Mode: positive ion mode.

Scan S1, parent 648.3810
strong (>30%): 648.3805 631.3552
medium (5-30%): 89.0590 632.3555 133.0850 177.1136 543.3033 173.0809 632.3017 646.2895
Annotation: The ion is C28H58NO15+. Observed at 3.0 min.
Fragment ions: 89.0590 = C4H9O2+; 133.0850 = C6H13O3+; 173.0809 = C8H13O4+; 631.3552 = C28H55O15+ (NH3 lost); 648.3805 = precursor

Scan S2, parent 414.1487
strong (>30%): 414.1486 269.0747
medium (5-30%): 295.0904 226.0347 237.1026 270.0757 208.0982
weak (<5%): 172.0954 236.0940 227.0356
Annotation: Likely formula C21H23N3O4S ([M+H]+, ion C21H24N3O4S+). Observed at 2.6 min.
Fragment ions: 172.0954 = C8H14NO3+; 208.0982 = C14H12N2+•; 236.0940 = C9H18NO4S+; 237.1026 = C15H13N2O+; 269.0747 = C15H13N2OS+; 295.0904 = C17H15N2OS+; 414.1486 = precursor
Ranked candidates for C21H23N3O4S [M+H]+: O=C(O)COCCN1CCN(C2=Nc3ccc(O)cc3Sc3ccccc32)CC1 (in silico) 17%; none of these 83%

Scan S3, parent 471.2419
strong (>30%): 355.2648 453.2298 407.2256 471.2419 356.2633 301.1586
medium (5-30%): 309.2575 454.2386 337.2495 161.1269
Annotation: The ion is C24H39O7S+. Observed at 4.1 min.
Fragment ions: 309.2575 = C23H33+; 355.2648 = C21H39O2S+; 407.2256 = C23H35O4S+ (CH2O2 + H2O lost); 453.2298 = C24H37O6S+ (H2O lost); 454.2386 = C24H38O6S+•; 471.2419 = precursor

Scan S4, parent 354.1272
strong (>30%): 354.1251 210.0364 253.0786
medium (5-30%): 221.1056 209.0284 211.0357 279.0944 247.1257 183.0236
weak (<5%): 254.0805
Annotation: Likely formula C19H19N3O2S ([M+H]+, ion C19H20N3O2S+). Observed at 3.4 min.
Fragment ions: 209.0284 = C13H7NS+•; 210.0364 = C13H8NS+; 221.1056 = C15H13N2+; 253.0786 = C15H13N2S+; 279.0944 = C17H15N2S+ (C2H5NO2 lost); 354.1251 = precursor
Ranked candidates for C19H19N3O2S [M+H]+: O=C(O)CN1CCN(C2=Nc3ccccc3Sc3ccccc32)CC1 (in silico) 21%; none of these 79%

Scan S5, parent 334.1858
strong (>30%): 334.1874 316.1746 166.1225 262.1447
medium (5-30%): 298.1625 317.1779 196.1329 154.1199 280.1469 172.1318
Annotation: Likely formula C15H27NO7 ([M+H]+, ion C15H28NO7+). Observed at 2.1 min.
Fragment ions: 166.1225 = C10H16NO+; 172.1318 = C9H18NO2+; 196.1329 = C11H18NO2+; 262.1447 = C15H20NO3+ (H8O4 lost); 298.1625 = C15H24NO5+ (2 H2O lost); 316.1746 = C15H26NO6+ (H2O lost); 334.1874 = precursor

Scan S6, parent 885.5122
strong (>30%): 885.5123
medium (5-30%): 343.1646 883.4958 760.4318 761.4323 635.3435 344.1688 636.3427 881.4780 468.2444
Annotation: Unassigned. Observed at 4.3 min.

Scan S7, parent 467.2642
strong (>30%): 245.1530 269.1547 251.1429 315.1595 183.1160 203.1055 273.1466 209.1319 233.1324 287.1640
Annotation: Likely formula C25H38O8 ([M+H]+, ion C25H39O8+). Observed at 4.4 min.
Fragment ions: 183.1160 = C14H15+; 203.1055 = C13H15O2+; 209.1319 = C16H17+; 233.1324 = C18H17+; 245.1530 = C16H21O2+; 251.1429 = C18H19O+; 273.1466 = C17H21O3+; 287.1640 = C18H23O3+

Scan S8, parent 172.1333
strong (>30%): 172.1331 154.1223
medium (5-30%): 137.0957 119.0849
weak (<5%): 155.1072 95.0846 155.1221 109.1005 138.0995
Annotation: [M+H]+, C9H17NO2, NCC1(CC(=O)O)CCCCC1, gabapentin [level 2]. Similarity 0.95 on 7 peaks. Observed at 2.0 min.
Fragment ions: 95.0846 = C7H11+ (C2H7NO2 lost); 109.1005 = C8H13+ (CH5NO2 lost); 119.0849 = C9H11+ (2 H2O + NH3 lost); 137.0957 = C9H13O+ (H2O + NH3 lost); 154.1223 = C9H16NO+ (H2O lost); 155.1072 = C9H15O2+ (NH3 lost); 172.1331 = precursor

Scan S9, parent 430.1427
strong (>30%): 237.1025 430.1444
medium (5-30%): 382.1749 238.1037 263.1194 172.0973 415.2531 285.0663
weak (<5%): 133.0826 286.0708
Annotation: Likely formula C21H23N3O5S ([M+H]+, ion C21H24N3O5S+). Likely class: Benzothiazepines. Observed at 2.7 min.
Fragment ions: 172.0973 = C8H14NO3+; 237.1025 = C15H13N2O+; 263.1194 = C14H19N2OS+; 286.0708 = C15H12NO5+; 382.1749 = C21H24N3O4+ (OS lost); 430.1444 = precursor
Ranked candidates for C21H23N3O5S [M+H]+: O=C(O)COCCN1CCN(C2=Nc3ccc(O)cc3S(=O)c3ccccc32)CC1 (in silico) 20%; none of these 80%

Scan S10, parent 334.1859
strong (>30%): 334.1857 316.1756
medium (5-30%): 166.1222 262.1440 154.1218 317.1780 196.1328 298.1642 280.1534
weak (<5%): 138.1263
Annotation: Likely formula C15H27NO7 ([M+H]+, ion C15H28NO7+). Observed at 2.2 min.
Fragment ions: 154.1218 = C9H16NO+; 166.1222 = C10H16NO+; 196.1328 = C11H18NO2+; 262.1440 = C15H20NO3+ (H8O4 lost); 280.1534 = C15H22NO4+ (3 H2O lost); 298.1642 = C15H24NO5+ (2 H2O lost); 316.1756 = C15H26NO6+ (H2O lost); 334.1857 = precursor

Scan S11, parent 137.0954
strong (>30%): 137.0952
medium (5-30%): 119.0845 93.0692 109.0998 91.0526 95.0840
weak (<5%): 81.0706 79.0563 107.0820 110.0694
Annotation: The ion is C9H13O+. May be an in-source fragment. Observed at 2.1 min.
Fragment ions: 81.0706 = C6H9+ (C3H4O lost); 93.0692 = C7H9+ (C2H4O lost); 119.0845 = C9H11+ (H2O lost); 137.0952 = precursor

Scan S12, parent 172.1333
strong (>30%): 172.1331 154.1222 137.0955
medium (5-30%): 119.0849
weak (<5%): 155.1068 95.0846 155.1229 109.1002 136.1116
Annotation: [M+H]+ of gabapentin (C9H17NO2); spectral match. NCC1(CC(=O)O)CCCCC1. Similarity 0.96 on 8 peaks. Observed at 2.1 min.
Fragment ions: 95.0846 = C7H11+ (C2H7NO2 lost); 109.1002 = C8H13+ (CH5NO2 lost); 119.0849 = C9H11+ (2 H2O + NH3 lost); 137.0955 = C9H13O+ (H2O + NH3 lost); 154.1222 = C9H16NO+ (H2O lost); 155.1068 = C9H15O2+ (NH3 lost); 172.1331 = precursor

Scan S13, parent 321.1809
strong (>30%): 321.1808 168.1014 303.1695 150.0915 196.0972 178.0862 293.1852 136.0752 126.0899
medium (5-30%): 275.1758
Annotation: Likely formula C17H24N2O4 ([M+H]+, ion C17H25N2O4+). Observed at 3.6 min.
Fragment ions: 136.0752 = C8H10NO+; 150.0915 = C9H12NO+; 168.1014 = C9H14NO2+; 178.0862 = C10H12NO2+; 196.0972 = C10H14NO3+; 275.1758 = C16H23N2O2+ (CH2O2 lost); 293.1852 = C16H25N2O3+ (CO lost); 303.1695 = C17H23N2O3+ (H2O lost); 321.1808 = precursor

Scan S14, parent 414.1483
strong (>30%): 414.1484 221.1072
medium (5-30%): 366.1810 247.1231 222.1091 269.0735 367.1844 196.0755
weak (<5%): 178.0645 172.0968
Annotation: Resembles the [M+H]+ spectrum of Quetiapine Sulfoxide ([O-][S+]1c2ccccc2N=C(N2CCN(CCOCCO)CC2)c2ccccc21, m/z 400.1689); the precursor differs by +O -H2. Ion C21H24N3O4S+, neutral C21H23N3O4S. Likely change: CH2 oxidized to a carbonyl. The link is tentative. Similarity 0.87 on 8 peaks. Observed at 3.2 min.
Fragment ions: 172.0968 = C8H14NO3+; 221.1072 = C15H13N2+; 247.1231 = C17H15N2+; 269.0735 = C15H13N2OS+; 366.1810 = C21H24N3O3+ (OS lost); 414.1484 = precursor

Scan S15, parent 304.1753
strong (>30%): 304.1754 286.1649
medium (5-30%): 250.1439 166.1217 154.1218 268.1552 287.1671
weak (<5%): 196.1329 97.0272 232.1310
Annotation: Likely formula C14H25NO6 ([M+H]+, ion C14H26NO6+). Observed at 2.3 min.
Fragment ions: 97.0272 = C5H5O2+; 154.1218 = C9H16NO+; 166.1217 = C10H16NO+; 196.1329 = C11H18NO2+; 250.1439 = C14H20NO3+ (3 H2O lost); 268.1552 = C14H22NO4+ (2 H2O lost); 286.1649 = C14H24NO5+ (H2O lost); 304.1754 = precursor
Ranked candidates for C14H25NO6 [M+H]+: O=C(O)CC1(CNCC2(O)OCC(O)C2O)CCCCC1 (in silico) 14%; CC(C)CC1CC(=O)N(CC2(O)OCC(O)C(O)C2O)C1 3%; none of these 83%

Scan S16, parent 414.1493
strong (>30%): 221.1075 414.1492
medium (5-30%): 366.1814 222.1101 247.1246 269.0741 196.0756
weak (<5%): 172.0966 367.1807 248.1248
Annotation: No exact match. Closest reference: Quetiapine Sulfoxide, [O-][S+]1c2ccccc2N=C(N2CCN(CCOCCO)CC2)c2ccccc21 ([M+H]+ 400.1689), shifted by +13.9793 (+O -H2). So [M+H]+ of C21H23N3O4S. Probably CH2 oxidized to a carbonyl; the site is not known. The link is tentative. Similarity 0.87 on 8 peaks. Observed at 3.2 min.
Fragment ions: 172.0966 = C8H14NO3+; 221.1075 = C15H13N2+; 247.1246 = C14H19N2S+; 269.0741 = C15H13N2OS+; 366.1814 = C21H24N3O3+ (OS lost); 414.1492 = precursor

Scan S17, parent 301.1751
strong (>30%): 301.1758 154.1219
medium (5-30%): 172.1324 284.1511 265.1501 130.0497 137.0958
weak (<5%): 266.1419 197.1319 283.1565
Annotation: Likely formula C14H24N2O5 ([M+H]+, ion C14H25N2O5+). Likely class: Carboxylic acids and derivatives. Observed at 2.6 min.
Fragment ions: 130.0497 = C5H8NO3+; 137.0958 = C9H13O+; 154.1219 = C9H16NO+; 172.1324 = C9H18NO2+; 301.1758 = precursor
Ranked candidates for C14H24N2O5 [M+H]+: NC(CCC(=O)NCC1(CC(=O)O)CCCCC1)C(=O)O (in silico) 22%; none of these 78%

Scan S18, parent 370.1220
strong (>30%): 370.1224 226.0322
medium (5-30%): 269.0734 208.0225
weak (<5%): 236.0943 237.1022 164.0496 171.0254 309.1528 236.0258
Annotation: Likely formula C19H19N3O3S ([M+H]+, ion C19H20N3O3S+). Observed at 2.5 min.
Fragment ions: 171.0254 = C11H7S+; 226.0322 = C13H8NOS+; 236.0943 = C15H12N2O+•; 237.1022 = C15H13N2O+; 269.0734 = C15H13N2OS+; 370.1224 = precursor
Ranked candidates for C19H19N3O3S [M+H]+: O=C(O)CN1CCN(C2=Nc3ccc(O)cc3Sc3ccccc32)CC1 (in silico) 20%; none of these 80%

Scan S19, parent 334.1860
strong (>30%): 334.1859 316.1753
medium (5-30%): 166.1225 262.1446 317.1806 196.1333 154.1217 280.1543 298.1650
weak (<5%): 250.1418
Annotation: Likely formula C15H27NO7 ([M+H]+, ion C15H28NO7+). Observed at 2.2 min.
Fragment ions: 154.1217 = C9H16NO+; 166.1225 = C10H16NO+; 196.1333 = C11H18NO2+; 250.1418 = C14H20NO3+ (CH8O4 lost); 262.1446 = C15H20NO3+ (H8O4 lost); 280.1543 = C15H22NO4+ (3 H2O lost); 298.1650 = C15H24NO5+ (2 H2O lost); 316.1753 = C15H26NO6+ (H2O lost); 334.1859 = precursor

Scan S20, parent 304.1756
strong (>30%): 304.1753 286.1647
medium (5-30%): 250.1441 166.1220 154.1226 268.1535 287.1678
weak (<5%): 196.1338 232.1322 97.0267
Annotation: Likely formula C14H25NO6 ([M+H]+, ion C14H26NO6+). Observed at 2.3 min.
Fragment ions: 154.1226 = C9H16NO+; 166.1220 = C10H16NO+; 196.1338 = C11H18NO2+; 232.1322 = C14H18NO2+ (H8O4 lost); 250.1441 = C14H20NO3+ (3 H2O lost); 268.1535 = C14H22NO4+ (2 H2O lost); 286.1647 = C14H24NO5+ (H2O lost); 304.1753 = precursor
Ranked candidates for C14H25NO6 [M+H]+: O=C(O)CC1(CNCC2(O)OCC(O)C2O)CCCCC1 (in silico) 14%; CC(C)CC1CC(=O)N(CC2(O)OCC(O)C(O)C2O)C1 3%; none of these 83%

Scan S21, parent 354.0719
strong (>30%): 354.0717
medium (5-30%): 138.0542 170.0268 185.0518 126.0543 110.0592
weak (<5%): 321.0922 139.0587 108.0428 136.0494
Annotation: 4'-O-Demethyl pantoprazole sulfide, C15H13F2N3O3S, [M+H]+, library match (level 2). SMILES COc1c(CSc2nc3ccc(OC(F)F)cc3[nH]2)[nH]ccc1=O. Observed at 3.5 min.
Fragment ions: 110.0592 = C6H8NO+; 126.0543 = C6H8NO2+ (*c1[nH]ccc(=O)c1OC); 138.0542 = C7H8NO2+ (*Cc1[nH]ccc(=O)c1OC); 185.0518 = C8H7F2N2O+ (*c1nc2ccc(OC(F)F)cc2[nH]1); 321.0922 = C15H13F2N3O3+•; 354.0717 = precursor

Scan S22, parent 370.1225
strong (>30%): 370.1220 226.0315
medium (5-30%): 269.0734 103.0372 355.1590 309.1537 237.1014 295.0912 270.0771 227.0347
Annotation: Likely formula C19H19N3O3S ([M+H]+, ion C19H20N3O3S+). Observed at 2.5 min.
Fragment ions: 226.0315 = C13H8NOS+; 237.1014 = C15H13N2O+; 269.0734 = C15H13N2OS+; 295.0912 = C17H15N2OS+ (C2H5NO2 lost); 370.1220 = precursor
Ranked candidates for C19H19N3O3S [M+H]+: O=C(O)CN1CCN(C2=Nc3ccc(O)cc3Sc3ccccc32)CC1 (in silico) 20%; none of these 80%

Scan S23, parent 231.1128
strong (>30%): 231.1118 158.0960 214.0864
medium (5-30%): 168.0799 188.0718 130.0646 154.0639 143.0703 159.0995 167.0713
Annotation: [M+H]+ of Tetrahydroharman-3-carboxylic acid (C13H14N2O2); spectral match. [nH]1c2c(c3ccccc13)CC(C(=O)O)NC2C. Observed at 2.4 min.
Fragment ions: 130.0646 = C9H8N+ indolylmethyl (quinolinium); 154.0639 = C11H8N+ (C2H7NO2 lost); 158.0960 = C11H12N+ (C2H3NO2 lost); 168.0799 = C12H10N+ (CH5NO2 lost); 214.0864 = C13H12NO2+ (NH3 lost); 231.1118 = precursor

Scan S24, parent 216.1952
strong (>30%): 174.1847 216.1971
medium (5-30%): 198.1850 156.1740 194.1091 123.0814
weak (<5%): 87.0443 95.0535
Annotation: No annotation. Observed at 4.6 min.

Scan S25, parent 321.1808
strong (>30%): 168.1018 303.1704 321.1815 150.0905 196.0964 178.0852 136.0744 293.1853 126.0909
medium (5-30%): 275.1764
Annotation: Likely formula C17H24N2O4 ([M+H]+, ion C17H25N2O4+). Observed at 3.6 min.
Fragment ions: 126.0909 = C7H12NO+; 136.0744 = C8H10NO+; 150.0905 = C9H12NO+; 168.1018 = C9H14NO2+; 178.0852 = C10H12NO2+; 196.0964 = C10H14NO3+; 275.1764 = C16H23N2O2+ (CH2O2 lost); 293.1853 = C16H25N2O3+ (CO lost); 303.1704 = C17H23N2O3+ (H2O lost); 321.1815 = precursor

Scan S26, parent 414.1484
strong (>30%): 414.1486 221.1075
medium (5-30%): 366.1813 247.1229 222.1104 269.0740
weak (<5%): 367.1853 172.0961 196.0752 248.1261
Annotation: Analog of Quetiapine Sulfoxide ([O-][S+]1c2ccccc2N=C(N2CCN(CCOCCO)CC2)c2ccccc21); mass difference +13.9793, +O -H2. Ion C21H24N3O4S+, neutral C21H23N3O4S. Suggests CH2 oxidized to a carbonyl. The scaffold is a hypothesis. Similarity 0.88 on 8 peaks. Observed at 3.2 min.
Fragment ions: 172.0961 = C8H14NO3+; 221.1075 = C15H13N2+; 247.1229 = C17H15N2+; 269.0740 = C15H13N2OS+; 366.1813 = C21H24N3O3+ (OS lost); 414.1486 = precursor

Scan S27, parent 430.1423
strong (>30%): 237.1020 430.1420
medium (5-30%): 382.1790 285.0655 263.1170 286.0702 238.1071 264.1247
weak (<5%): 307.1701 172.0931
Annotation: Likely formula C21H23N3O5S ([M+H]+, ion C21H24N3O5S+). Likely class: Benzothiazepines. Observed at 2.7 min.
Fragment ions: 237.1020 = C15H13N2O+; 263.1170 = C17H15N2O+; 286.0702 = C15H12NO5+; 430.1420 = precursor
Ranked candidates for C21H23N3O5S [M+H]+: O=C(O)COCCN1CCN(C2=Nc3ccc(O)cc3S(=O)c3ccccc32)CC1 (in silico) 20%; none of these 80%

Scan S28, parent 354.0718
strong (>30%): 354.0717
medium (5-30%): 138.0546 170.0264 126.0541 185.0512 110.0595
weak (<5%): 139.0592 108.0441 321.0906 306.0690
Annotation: Level 2: 4'-O-Demethyl pantoprazole sulfide | C15H13F2N3O3S | [M+H]+ | COc1c(CSc2nc3ccc(OC(F)F)cc3[nH]2)[nH]ccc1=O. Observed at 3.5 min.
Fragment ions: 108.0441 = C6H6NO+; 110.0595 = C6H8NO+; 126.0541 = C6H8NO2+ (*c1[nH]ccc(=O)c1OC); 138.0546 = C7H8NO2+ (*Cc1[nH]ccc(=O)c1OC); 170.0264 = C7H8NO2S+ (*SCc1[nH]ccc(=O)c1OC); 354.0717 = precursor

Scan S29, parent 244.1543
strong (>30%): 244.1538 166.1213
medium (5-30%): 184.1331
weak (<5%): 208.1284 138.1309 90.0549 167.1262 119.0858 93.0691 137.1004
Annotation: The ion is C12H22NO4+. Observed at 2.3 min.
Fragment ions: 90.0549 = C3H8NO2+; 93.0691 = C7H9+; 119.0858 = C9H11+; 166.1213 = C10H16NO+ (C2H6O3 lost); 184.1331 = C10H18NO2+ (C2H4O2 lost); 244.1538 = precursor

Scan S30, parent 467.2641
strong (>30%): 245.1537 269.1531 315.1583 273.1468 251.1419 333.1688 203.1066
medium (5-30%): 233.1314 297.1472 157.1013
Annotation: Likely formula C25H38O8 ([M+H]+, ion C25H39O8+). Observed at 4.4 min.
Fragment ions: 157.1013 = C12H13+; 203.1066 = C13H15O2+; 233.1314 = C18H17+; 245.1537 = C16H21O2+; 251.1419 = C18H19O+; 273.1468 = C17H21O3+; 333.1688 = C19H25O5+

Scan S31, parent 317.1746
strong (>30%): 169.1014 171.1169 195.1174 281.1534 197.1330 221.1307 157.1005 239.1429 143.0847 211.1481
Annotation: The ion is C19H25O4+. Observed at 3.3 min.
Fragment ions: 143.0847 = C11H11+; 157.1005 = C12H13+; 169.1014 = C13H13+; 171.1169 = C13H15+; 195.1174 = C15H15+; 197.1330 = C15H17+; 211.1481 = C16H19+; 221.1307 = C17H17+ (C2H8O4 lost); 239.1429 = C17H19O+ (C2H6O3 lost); 281.1534 = C19H21O2+ (2 H2O lost)

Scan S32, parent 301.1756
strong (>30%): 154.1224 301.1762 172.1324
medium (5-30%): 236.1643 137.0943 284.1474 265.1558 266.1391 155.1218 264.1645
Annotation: Likely formula C14H24N2O5 ([M+H]+, ion C14H25N2O5+). Observed at 2.6 min.
Fragment ions: 154.1224 = C9H16NO+; 172.1324 = C9H18NO2+; 265.1558 = C14H21N2O3+ (2 H2O lost); 266.1391 = C14H20NO4+ (H2O + NH3 lost); 284.1474 = C14H22NO5+ (NH3 lost); 301.1762 = precursor
Ranked candidates for C14H24N2O5 [M+H]+: NC(CCC(=O)NCC1(CC(=O)O)CCCCC1)C(=O)O (in silico) 22%; none of these 78%

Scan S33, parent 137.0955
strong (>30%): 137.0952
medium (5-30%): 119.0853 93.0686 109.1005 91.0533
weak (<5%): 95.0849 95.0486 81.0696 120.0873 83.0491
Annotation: The ion is C9H13O+. May be an in-source fragment. Observed at 2.1 min.
Fragment ions: 81.0696 = C6H9+ (C3H4O lost); 83.0491 = C5H7O+ (C4H6 lost); 91.0533 = C7H7+ (C2H6O lost); 95.0486 = C6H7O+ (C3H6 lost); 95.0849 = C7H11+ (C2H2O lost); 109.1005 = C8H13+ (CO lost); 119.0853 = C9H11+ (H2O lost); 137.0952 = precursor

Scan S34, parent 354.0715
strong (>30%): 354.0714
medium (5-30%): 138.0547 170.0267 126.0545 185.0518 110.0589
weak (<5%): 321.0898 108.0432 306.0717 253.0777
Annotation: C15H13F2N3O3S, seen as [M+H]+. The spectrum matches 4'-O-Demethyl pantoprazole sulfide, COc1c(CSc2nc3ccc(OC(F)F)cc3[nH]2)[nH]ccc1=O (MSI level 2). Observed at 3.5 min.
Fragment ions: 108.0432 = C6H6NO+; 110.0589 = C6H8NO+; 126.0545 = C6H8NO2+ (*c1[nH]ccc(=O)c1OC); 138.0547 = C7H8NO2+ (*Cc1[nH]ccc(=O)c1OC); 185.0518 = C8H7F2N2O+ (*c1nc2ccc(OC(F)F)cc2[nH]1); 321.0898 = C15H13F2N3O3+•; 354.0714 = precursor

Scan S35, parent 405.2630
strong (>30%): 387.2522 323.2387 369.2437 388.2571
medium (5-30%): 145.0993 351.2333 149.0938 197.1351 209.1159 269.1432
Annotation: The ion is C24H37O5+. Likely class: Steroids and steroid derivatives. Observed at 4.1 min.
Fragment ions: 209.1159 = C12H17O3+; 351.2333 = C24H31O2+ (3 H2O lost); 369.2437 = C24H33O3+ (2 H2O lost); 387.2522 = C24H35O4+ (H2O lost)

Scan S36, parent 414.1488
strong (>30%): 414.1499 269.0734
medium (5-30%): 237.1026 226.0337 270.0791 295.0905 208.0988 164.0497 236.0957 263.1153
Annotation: Likely formula C21H23N3O4S ([M+H]+, ion C21H24N3O4S+). Observed at 2.6 min.
Fragment ions: 236.0957 = C9H18NO4S+; 237.1026 = C15H13N2O+; 269.0734 = C15H13N2OS+; 295.0905 = C17H15N2OS+; 414.1499 = precursor
Ranked candidates for C21H23N3O4S [M+H]+: O=C(O)COCCN1CCN(C2=Nc3ccc(O)cc3Sc3ccccc32)CC1 (in silico) 17%; none of these 83%

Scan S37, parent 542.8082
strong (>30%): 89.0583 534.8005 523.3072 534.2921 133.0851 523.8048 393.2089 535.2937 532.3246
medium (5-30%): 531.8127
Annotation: Unassigned. Observed at 3.3 min.

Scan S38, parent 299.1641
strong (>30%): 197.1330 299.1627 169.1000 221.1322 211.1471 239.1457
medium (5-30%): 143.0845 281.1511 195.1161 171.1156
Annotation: The ion is C19H23O3+. Observed at 3.3 min.
Fragment ions: 143.0845 = C11H11+; 169.1000 = C13H13+; 171.1156 = C13H15+; 195.1161 = C15H15+; 197.1330 = C15H17+; 211.1471 = C16H19+ (C3H4O3 lost); 221.1322 = C17H17+ (C2H6O3 lost); 299.1627 = precursor

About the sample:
Organism: Homo sapiens
Acquired on: maXis
Study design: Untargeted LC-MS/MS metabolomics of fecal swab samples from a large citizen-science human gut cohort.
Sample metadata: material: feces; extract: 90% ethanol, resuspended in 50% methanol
Project: AmericanGut3K dataset
Keywords: Fecal
MassIVE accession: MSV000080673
